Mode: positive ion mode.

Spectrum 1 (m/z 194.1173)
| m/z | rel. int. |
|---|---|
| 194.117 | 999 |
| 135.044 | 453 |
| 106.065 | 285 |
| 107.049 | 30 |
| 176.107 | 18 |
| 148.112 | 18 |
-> Ion C11H16NO2+, likely [M+H]+ of C11H15NO2; structure open. Eluted at 182 s.
Possible structures for C11H15NO2 [M+H]+ (probability): 0.16 2-phenyl-2-(propylamino)acetic acid, CCCNC(C(=O)O)c1ccccc1; 0.03 2-phenyl-2-(propan-2-ylamino)acetic acid, CC(C)NC(C(=O)O)c1ccccc1; 0.03 propyl 2-amino-2-phenylacetate, CCCOC(=O)C(N)c1ccccc1; 0.78 not listed
Assigned peaks: 106.065 C7H8N+; 107.049 C7H7O+; 135.044 C8H7O2+; 194.117 C11H16NO2+ precursor

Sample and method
Species: Homo sapiens
MS platform: Q Exactive
Preparation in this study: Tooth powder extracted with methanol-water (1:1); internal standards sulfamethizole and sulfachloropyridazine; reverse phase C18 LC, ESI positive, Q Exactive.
Run details: method: C18 reverse phase, ESI positive, Q Exactive; extract: methanol-water (1:1); material: tooth powder; clinical group: no disease reported
Data set: phase2 1000 teeth
